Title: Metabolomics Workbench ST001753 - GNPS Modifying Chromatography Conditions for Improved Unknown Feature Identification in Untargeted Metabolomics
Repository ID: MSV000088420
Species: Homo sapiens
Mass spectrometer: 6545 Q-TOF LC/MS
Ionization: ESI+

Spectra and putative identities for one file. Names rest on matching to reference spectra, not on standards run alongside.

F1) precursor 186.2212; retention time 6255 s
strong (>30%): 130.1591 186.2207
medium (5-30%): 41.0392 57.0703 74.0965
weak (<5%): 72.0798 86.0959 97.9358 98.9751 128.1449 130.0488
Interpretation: Ion formula C12H28N+; adduct and structure open. Class: Organonitrogen compounds. (p = 1.00)

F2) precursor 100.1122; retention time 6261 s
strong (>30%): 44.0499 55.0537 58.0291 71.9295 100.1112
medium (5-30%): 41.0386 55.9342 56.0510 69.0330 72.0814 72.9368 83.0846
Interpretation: Likely formula C6H13N ([M+H]+, ion C6H14N+). (p = 0.97).
Candidates for C6H13N [M+H]+, with the chance of each: CC1CCCCN1, p=0.13; Cyclohexylamine, NC1CCCCC1, p=0.06; 2,5-dimethylpyrrolidine, CC1CCC(C)N1, p=0.03; not listed, p=0.78

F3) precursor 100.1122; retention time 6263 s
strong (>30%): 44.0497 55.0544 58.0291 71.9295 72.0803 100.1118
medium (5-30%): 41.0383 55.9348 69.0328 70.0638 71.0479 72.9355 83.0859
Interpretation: Likely formula C6H13N ([M+H]+, ion C6H14N+). (p = 0.97).
Candidates for C6H13N [M+H]+, with the chance of each: CC1CCCCN1, p=0.13; Cyclohexylamine, NC1CCCCC1, p=0.06; 2,5-dimethylpyrrolidine, CC1CCC(C)N1, p=0.03; not listed, p=0.78

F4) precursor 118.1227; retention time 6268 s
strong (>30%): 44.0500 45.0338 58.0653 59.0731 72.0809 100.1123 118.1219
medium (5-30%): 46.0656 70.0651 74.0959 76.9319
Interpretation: Level 3: C6H15NO | [M+H]+ | N,N-Diethylethanolamine or isomer | CCN(CC)CCO. (Organic nitrogen compounds > Organonitrogen compounds)

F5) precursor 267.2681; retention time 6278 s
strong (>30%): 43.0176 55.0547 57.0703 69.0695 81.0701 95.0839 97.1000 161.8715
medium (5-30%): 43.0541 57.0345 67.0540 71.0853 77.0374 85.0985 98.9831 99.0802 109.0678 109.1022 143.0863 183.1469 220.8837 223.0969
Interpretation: Ion formula C18H35O+; adduct and structure open. (p = 1.00)

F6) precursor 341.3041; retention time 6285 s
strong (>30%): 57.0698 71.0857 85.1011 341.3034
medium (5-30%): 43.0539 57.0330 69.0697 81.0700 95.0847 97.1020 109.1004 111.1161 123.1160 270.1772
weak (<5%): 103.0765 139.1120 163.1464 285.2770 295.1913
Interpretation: Ion formula C21H41O3+; adduct and structure open. Class: Glycerolipids. (p = 1.00)

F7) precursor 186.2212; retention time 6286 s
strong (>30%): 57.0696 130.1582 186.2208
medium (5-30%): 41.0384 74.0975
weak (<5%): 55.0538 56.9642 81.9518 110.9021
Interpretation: Ion formula C12H28N+; adduct and structure open. Class: Organonitrogen compounds. (p = 1.00)

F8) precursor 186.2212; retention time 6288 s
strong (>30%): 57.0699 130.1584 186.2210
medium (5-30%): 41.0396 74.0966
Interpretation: Ion formula C12H28N+; adduct and structure open. Class: Organonitrogen compounds. (p = 1.00)

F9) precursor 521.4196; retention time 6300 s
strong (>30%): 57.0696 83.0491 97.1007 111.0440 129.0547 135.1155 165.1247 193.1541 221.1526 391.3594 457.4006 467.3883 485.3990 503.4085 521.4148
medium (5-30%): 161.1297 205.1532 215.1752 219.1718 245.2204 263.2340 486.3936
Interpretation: Ion formula probably C32H57O5+. (p = 0.80)

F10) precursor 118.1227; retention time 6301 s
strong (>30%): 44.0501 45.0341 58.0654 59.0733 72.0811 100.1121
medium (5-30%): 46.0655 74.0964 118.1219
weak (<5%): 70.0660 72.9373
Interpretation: Formula C6H15NO, ion [M+H]+. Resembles N,N-Diethylethanolamine (CCN(CC)CCO) but not peak for peak; possibly an isomer. Compound class: Organic nitrogen compounds / Organonitrogen compounds.

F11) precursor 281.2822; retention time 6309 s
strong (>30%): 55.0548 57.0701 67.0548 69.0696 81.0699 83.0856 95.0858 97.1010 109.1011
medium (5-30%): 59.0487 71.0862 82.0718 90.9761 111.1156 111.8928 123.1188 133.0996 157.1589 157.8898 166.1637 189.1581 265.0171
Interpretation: Ion formula C19H37O+; adduct and structure open. (p = 1.00)

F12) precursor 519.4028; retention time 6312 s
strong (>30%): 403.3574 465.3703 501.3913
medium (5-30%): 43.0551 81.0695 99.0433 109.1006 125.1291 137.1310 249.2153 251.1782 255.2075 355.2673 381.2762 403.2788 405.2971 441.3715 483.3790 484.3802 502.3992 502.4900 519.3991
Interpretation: Ion formula probably C32H55O5+. (p = 0.55)

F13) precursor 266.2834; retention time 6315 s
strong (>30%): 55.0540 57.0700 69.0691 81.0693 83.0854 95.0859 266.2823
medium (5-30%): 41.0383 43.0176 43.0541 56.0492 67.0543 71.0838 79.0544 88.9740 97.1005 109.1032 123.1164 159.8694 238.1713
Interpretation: Ion formula C18H36N+; adduct and structure open. (p = 1.00)

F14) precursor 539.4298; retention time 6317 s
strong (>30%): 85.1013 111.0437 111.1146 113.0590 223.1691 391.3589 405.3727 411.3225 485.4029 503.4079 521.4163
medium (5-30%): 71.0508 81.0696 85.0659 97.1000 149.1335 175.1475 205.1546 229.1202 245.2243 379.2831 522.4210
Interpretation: Ion formula probably C32H59O6+. (p = 0.74)

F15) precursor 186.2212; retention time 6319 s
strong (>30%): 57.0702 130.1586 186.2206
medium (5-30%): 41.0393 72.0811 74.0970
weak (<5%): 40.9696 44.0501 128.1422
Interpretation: Ion formula C12H28N+; adduct and structure open. Class: Organonitrogen compounds. (p = 1.00)

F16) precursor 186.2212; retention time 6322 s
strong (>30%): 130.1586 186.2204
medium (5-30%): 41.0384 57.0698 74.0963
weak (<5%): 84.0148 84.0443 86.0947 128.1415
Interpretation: Ion formula C12H28N+; adduct and structure open. Class: Organonitrogen compounds. (p = 1.00)

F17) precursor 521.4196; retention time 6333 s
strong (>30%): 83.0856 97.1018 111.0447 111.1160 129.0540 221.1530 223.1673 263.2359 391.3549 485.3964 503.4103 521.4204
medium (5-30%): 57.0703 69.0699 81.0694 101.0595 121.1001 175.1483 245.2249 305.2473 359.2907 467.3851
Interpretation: Ion formula probably C32H57O5+. (p = 0.89)

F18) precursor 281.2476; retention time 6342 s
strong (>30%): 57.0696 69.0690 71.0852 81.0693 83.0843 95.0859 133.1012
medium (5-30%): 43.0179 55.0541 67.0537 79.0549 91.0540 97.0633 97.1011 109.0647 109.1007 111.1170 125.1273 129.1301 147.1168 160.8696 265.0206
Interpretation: Ion formula C18H33O2+; adduct and structure open. Class: Fatty Acyls. (p = 1.00)

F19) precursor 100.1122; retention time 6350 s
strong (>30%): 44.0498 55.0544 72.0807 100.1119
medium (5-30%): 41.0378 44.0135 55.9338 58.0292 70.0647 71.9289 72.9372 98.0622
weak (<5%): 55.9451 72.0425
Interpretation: Likely formula C6H13N ([M+H]+, ion C6H14N+). (p = 0.96).
Candidates for C6H13N [M+H]+, with the chance of each: CC1CCCCN1, p=0.13; Cyclohexylamine, NC1CCCCC1, p=0.06; 2,5-dimethylpyrrolidine, CC1CCC(C)N1, p=0.03; not listed, p=0.78

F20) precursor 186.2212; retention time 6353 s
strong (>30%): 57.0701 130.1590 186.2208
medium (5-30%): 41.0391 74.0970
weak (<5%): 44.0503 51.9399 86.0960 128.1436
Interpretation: Putatively Tributylamine (C12H27N, [M+H]+): CCCCN(CCCC)CCCC

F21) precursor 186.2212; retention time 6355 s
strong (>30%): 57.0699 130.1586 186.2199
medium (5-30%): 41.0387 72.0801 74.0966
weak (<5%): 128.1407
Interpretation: Ion formula C12H28N+; adduct and structure open. Class: Organonitrogen compounds. (p = 1.00)

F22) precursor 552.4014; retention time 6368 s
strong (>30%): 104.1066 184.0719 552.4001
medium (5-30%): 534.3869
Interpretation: lysophosphatidylcholine; LPC 20:0; C28H58NO7P; [M+H]+. The spectrum gives chain length, not branching or attachment site.

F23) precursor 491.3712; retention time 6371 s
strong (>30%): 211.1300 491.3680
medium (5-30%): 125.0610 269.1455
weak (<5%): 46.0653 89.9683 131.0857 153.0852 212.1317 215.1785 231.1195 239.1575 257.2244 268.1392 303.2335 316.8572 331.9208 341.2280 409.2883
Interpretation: Not annotated.

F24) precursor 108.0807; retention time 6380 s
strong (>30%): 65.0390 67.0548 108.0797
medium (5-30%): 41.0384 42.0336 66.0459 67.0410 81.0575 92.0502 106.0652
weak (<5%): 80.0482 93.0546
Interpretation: Neutral formula C7H9N ([M+H]+); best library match 2,6-Dimethylpyridine, SMILES Cc1cccc(C)n1. Class: Organoheterocyclic compounds > Pyridines and derivatives.

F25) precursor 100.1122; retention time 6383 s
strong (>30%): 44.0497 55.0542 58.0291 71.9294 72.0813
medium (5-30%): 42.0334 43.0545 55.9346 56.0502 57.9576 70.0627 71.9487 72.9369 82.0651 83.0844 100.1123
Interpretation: Ion formula C6H14N+; adduct and structure open. May be an in-source fragment. (p = 1.00)
